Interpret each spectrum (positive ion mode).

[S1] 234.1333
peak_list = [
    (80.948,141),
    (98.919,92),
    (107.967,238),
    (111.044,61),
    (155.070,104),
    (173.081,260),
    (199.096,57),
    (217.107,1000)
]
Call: Ion formula C10H20NO5+; adduct and structure open. Retention time: 20.8 min. Collision energy 25.
Assigned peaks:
- m/z 217.107 C10H17O5+ loss of NH3
- m/z 199.096 C10H15O4+ loss of H2O + NH3
- m/z 173.081 C8H13O4+ loss of C2H7NO
- m/z 155.070 C8H11O3+ loss of C2H9NO2
- m/z 111.044 C6H7O2+

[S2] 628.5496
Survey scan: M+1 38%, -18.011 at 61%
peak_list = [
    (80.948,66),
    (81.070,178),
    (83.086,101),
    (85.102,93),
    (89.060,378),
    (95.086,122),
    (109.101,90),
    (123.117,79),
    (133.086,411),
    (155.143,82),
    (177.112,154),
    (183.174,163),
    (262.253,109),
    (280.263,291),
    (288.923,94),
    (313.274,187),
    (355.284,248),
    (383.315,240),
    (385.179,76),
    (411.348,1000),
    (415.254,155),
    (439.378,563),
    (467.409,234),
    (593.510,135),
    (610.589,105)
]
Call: Ion formula C37H74NO6+; adduct and structure open. Retention time: 21.0 min. Collision energy 25.
Assigned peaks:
- m/z 467.409 C29H55O4+
- m/z 439.378 C27H51O4+
- m/z 411.348 C25H47O4+
- m/z 383.315 C23H43O4+
- m/z 355.284 C21H39O4+
- m/z 313.274 C19H37O3+
- m/z 280.263 C18H34NO+
- m/z 262.253 C18H32N+
- m/z 183.174 C12H23O+
- m/z 155.143 C10H19O+
- m/z 123.117 C9H15+
- m/z 109.101 C8H13+
- m/z 95.086 C7H11+
- m/z 85.102 C6H13+
- m/z 83.086 C6H11+
- m/z 81.070 C6H9+

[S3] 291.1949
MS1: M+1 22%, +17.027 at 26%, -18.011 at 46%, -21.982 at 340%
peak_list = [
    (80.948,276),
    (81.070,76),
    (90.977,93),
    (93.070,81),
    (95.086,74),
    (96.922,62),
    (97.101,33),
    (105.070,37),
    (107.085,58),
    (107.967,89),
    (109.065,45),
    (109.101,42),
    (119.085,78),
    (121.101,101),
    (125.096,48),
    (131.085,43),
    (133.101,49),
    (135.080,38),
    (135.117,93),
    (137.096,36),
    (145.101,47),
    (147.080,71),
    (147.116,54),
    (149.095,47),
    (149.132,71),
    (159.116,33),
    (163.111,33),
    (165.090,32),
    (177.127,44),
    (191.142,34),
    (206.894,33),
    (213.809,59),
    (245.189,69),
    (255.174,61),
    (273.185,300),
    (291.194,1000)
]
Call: Ion formula C18H27O3+; adduct and structure open. Retention time: 21.0 min. Collision energy 25.
Assigned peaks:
- m/z 291.194 C18H27O3+ (precursor)
- m/z 273.185 C18H25O2+ loss of H2O
- m/z 255.174 C18H23O+ loss of 2 H2O
- m/z 177.127 C12H17O+
- m/z 163.111 C11H15O+
- m/z 159.116 C12H15+
- m/z 149.132 C11H17+
- m/z 147.116 C11H15+
- m/z 147.080 C10H11O+
- m/z 145.101 C11H13+
- m/z 137.096 C9H13O+
- m/z 135.117 C10H15+
- m/z 135.080 C9H11O+
- m/z 133.101 C10H13+
- m/z 131.085 C10H11+
- m/z 125.096 C8H13O+
- m/z 121.101 C9H13+
- m/z 119.085 C9H11+
- m/z 109.101 C8H13+
- m/z 109.065 C7H9O+
- m/z 107.085 C8H11+
- m/z 105.070 C8H9+
- m/z 97.101 C7H13+
- m/z 95.086 C7H11+
- m/z 93.070 C7H9+
- m/z 81.070 C6H9+

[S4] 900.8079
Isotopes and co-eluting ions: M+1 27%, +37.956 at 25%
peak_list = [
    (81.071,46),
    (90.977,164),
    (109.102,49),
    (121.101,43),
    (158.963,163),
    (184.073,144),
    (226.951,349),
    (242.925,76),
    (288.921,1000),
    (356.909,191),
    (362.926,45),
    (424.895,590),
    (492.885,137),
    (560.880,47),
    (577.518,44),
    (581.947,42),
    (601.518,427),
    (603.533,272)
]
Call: Not annotated. Retention time: 21.4 min. Collision energy 25.

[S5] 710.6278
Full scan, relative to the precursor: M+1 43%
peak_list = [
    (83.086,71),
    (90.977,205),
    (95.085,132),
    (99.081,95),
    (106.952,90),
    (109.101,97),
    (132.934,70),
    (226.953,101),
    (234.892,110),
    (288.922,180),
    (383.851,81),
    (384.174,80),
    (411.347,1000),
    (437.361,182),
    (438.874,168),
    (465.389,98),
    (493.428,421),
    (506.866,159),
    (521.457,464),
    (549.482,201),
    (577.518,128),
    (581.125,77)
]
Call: [M+NH4]+ of TG 40:1, C43H80O6 (rule-based lipid annotation). Only the total of carbons and double bonds is known. Retention time: 21.5 min. Collision energy 25.
Assigned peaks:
- m/z 577.518 C37H69O4+
- m/z 521.457 C33H61O4+
- m/z 411.347 C25H47O4+
- m/z 109.101 C8H13+
- m/z 99.081 C6H11O+
- m/z 95.085 C7H11+
- m/z 83.086 C6H11+

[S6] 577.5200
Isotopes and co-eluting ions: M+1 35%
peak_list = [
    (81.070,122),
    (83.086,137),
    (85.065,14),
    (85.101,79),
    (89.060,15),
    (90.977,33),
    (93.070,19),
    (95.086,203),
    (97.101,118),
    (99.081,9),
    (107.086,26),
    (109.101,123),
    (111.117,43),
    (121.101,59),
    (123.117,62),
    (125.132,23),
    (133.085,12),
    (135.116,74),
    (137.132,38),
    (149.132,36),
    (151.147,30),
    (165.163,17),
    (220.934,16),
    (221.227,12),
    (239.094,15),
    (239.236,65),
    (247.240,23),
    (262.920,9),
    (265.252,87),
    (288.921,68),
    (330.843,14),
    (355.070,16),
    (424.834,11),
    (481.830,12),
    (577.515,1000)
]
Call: Unknown. Retention time: 21.5 min. Collision energy 25.

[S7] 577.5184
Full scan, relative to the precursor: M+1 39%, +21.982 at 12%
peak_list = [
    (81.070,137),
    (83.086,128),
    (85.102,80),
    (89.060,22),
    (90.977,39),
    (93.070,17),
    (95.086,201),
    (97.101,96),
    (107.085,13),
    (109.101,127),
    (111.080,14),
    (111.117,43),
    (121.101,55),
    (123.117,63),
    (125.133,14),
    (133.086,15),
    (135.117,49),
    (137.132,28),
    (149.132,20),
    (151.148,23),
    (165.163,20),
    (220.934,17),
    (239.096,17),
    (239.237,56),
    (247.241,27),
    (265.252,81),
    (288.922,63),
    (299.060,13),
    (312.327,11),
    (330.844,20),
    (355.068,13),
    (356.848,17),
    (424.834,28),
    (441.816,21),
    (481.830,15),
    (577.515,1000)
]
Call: Not annotated. Retention time: 21.7 min. Collision energy 25.

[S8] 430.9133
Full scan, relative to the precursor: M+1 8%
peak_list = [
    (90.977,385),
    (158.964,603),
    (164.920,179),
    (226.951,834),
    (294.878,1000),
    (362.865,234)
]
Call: Unknown. Retention time: 21.7 min. Collision energy 25.

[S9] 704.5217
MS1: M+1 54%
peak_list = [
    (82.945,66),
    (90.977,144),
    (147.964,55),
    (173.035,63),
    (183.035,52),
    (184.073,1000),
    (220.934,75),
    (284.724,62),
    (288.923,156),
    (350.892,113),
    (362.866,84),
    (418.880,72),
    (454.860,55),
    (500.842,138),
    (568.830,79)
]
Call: Level 3: PC 30:1 | C38H74NO8P | [M+H]+. Sum composition; the individual chains are not resolved. Retention time: 22.1 min. Collision energy 25.
Assigned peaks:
- m/z 184.073 C5H15NO4P+

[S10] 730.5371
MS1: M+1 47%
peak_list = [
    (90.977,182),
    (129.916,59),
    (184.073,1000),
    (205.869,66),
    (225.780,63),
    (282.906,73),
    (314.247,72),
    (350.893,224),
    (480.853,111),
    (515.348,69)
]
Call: Lipid: PC 32:2 (C40H76NO8P, [M+H]+). Retention time: 22.2 min. Collision energy 25.
Assigned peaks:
- m/z 314.247 C21H32NO+
- m/z 184.073 C5H15NO4P+

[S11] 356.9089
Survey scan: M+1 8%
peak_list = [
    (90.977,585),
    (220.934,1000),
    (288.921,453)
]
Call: Unassigned. Retention time: 22.2 min. Collision energy 25.

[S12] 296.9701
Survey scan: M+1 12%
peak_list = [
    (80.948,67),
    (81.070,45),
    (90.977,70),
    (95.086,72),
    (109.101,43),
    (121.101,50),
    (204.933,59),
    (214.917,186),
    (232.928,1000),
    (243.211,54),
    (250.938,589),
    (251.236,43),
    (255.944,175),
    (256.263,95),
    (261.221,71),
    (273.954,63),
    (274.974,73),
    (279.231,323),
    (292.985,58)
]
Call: Unassigned. Retention time: 22.2 min. Collision energy 25.

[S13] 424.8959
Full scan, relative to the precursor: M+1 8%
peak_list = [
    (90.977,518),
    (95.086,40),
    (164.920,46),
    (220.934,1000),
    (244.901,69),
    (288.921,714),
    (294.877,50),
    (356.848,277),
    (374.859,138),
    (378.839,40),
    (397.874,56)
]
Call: No confident match or formula. Retention time: 22.3 min. Collision energy 25.

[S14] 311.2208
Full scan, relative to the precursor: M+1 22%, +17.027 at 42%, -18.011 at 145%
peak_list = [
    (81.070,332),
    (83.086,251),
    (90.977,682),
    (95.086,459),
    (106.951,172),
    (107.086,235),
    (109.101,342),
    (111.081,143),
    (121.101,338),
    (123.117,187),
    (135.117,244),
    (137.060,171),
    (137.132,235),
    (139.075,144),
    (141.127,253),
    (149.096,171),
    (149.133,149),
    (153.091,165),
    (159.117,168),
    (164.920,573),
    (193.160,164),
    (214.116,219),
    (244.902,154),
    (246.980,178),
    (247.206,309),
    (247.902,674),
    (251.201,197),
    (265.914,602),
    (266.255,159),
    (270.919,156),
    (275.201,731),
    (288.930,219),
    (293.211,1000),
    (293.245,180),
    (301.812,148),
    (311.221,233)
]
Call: Ion formula C18H31O4+; adduct and structure open. Retention time: 22.3 min. Collision energy 25.
Assigned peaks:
- m/z 311.221 C18H31O4+ (precursor)
- m/z 293.211 C18H29O3+ loss of H2O
- m/z 275.201 C18H27O2+ loss of 2 H2O
- m/z 251.201 C16H27O2+ loss of C2H4O2
- m/z 247.206 C17H27O+ loss of CH2O2 + H2O
- m/z 193.160 C13H21O+
- m/z 159.117 C12H15+
- m/z 153.091 C9H13O2+
- m/z 149.133 C11H17+
- m/z 149.096 C10H13O+
- m/z 141.127 C9H17O+
- m/z 139.075 C8H11O2+
- m/z 137.132 C10H17+
- m/z 137.060 C8H9O2+
- m/z 135.117 C10H15+
- m/z 123.117 C9H15+
- m/z 121.101 C9H13+
- m/z 111.081 C7H11O+
- m/z 109.101 C8H13+
- m/z 107.086 C8H11+
- m/z 95.086 C7H11+
- m/z 83.086 C6H11+
- m/z 81.070 C6H9+

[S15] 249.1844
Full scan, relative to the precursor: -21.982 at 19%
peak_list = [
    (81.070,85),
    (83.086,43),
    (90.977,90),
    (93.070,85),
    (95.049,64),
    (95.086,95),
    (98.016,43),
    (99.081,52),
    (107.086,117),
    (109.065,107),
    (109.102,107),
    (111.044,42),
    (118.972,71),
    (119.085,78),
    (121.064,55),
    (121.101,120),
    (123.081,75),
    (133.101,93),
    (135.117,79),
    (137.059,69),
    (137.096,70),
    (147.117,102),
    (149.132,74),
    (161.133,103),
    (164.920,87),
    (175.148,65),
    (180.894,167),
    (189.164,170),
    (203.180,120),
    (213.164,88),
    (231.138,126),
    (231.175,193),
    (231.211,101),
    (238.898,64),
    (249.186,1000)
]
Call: Ion formula C16H25O2+; adduct and structure open. Retention time: 22.4 min. Collision energy 25.
Assigned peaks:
- m/z 249.186 C16H25O2+ (precursor)
- m/z 231.175 C16H23O+ loss of H2O
- m/z 213.164 C16H21+ loss of 2 H2O
- m/z 203.180 C15H23+ loss of CH2O2
- m/z 189.164 C14H21+ loss of C2H4O2
- m/z 175.148 C13H19+ loss of C3H6O2
- m/z 161.133 C12H17+ loss of C4H8O2
- m/z 149.132 C11H17+
- m/z 147.117 C11H15+
- m/z 137.096 C9H13O+
- m/z 137.059 C8H9O2+
- m/z 135.117 C10H15+
- m/z 133.101 C10H13+
- m/z 123.081 C8H11O+
- m/z 121.101 C9H13+
- m/z 121.064 C8H9O+
- m/z 119.085 C9H11+
- m/z 111.044 C6H7O2+
- m/z 109.102 C8H13+
- m/z 109.065 C7H9O+
- m/z 107.086 C8H11+
- m/z 99.081 C6H11O+
- m/z 95.086 C7H11+
- m/z 95.049 C6H7O+
- m/z 93.070 C7H9+
- m/z 83.086 C6H11+
- m/z 81.070 C6H9+

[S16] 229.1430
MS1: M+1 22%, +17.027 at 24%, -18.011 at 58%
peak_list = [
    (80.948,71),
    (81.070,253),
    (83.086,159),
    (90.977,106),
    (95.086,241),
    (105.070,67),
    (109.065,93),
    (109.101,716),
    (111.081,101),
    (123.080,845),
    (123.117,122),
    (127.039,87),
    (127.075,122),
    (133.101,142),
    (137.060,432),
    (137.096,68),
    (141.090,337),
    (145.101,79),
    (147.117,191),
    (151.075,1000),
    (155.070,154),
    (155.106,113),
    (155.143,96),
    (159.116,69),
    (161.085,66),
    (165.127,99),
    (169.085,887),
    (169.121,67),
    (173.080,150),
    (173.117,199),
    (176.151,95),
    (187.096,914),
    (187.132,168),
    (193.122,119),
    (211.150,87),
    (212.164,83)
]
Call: Ion C12H21O4+, likely [M+H]+ of C12H20O4; structure open. Retention time: 22.6 min. Collision energy 25.
Assigned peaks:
- m/z 193.122 C12H17O2+ loss of 2 H2O
- m/z 187.132 C10H19O3+ loss of C2H2O
- m/z 187.096 C9H15O4+ loss of C3H6
- m/z 173.117 C9H17O3+ loss of C3H4O
- m/z 173.080 C8H13O4+ loss of C4H8
- m/z 169.085 C9H13O3+ loss of C3H8O
- m/z 165.127 C11H17O+ loss of CH2O2 + H2O
- m/z 155.143 C10H19O+ loss of C2H2O3
- m/z 155.070 C8H11O3+ loss of C4H10O
- m/z 151.075 C9H11O2+ loss of C3H10O2
- m/z 147.117 C11H15+ loss of CH6O4
- m/z 145.101 C11H13+ loss of CH8O4
- m/z 141.090 C8H13O2+ loss of C4H8O2
- m/z 137.096 C9H13O+ loss of C3H8O3
- m/z 133.101 C10H13+ loss of C2H8O4
- m/z 127.075 C7H11O2+
- m/z 127.039 C6H7O3+
- m/z 123.117 C9H15+
- m/z 123.080 C8H11O+
- m/z 111.081 C7H11O+
- m/z 109.101 C8H13+
- m/z 109.065 C7H9O+
- m/z 105.070 C8H9+
- m/z 95.086 C7H11+
- m/z 83.086 C6H11+
- m/z 81.070 C6H9+

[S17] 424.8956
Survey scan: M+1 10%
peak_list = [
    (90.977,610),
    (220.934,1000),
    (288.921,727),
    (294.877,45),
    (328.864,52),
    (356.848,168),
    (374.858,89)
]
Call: Unknown. Retention time: 22.9 min. Collision energy 25.

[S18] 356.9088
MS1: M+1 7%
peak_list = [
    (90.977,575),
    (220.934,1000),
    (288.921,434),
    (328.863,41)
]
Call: Unknown. Retention time: 23.1 min. Collision energy 25.

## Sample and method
Organism: Homo sapiens
MS platform: ABI Sciex 6600 TripleTOF
Study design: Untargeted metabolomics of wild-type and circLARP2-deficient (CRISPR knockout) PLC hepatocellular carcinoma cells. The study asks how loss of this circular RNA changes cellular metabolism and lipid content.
Material: Cultured cells
Strain: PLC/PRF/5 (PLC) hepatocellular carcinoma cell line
Genotype: wild type
This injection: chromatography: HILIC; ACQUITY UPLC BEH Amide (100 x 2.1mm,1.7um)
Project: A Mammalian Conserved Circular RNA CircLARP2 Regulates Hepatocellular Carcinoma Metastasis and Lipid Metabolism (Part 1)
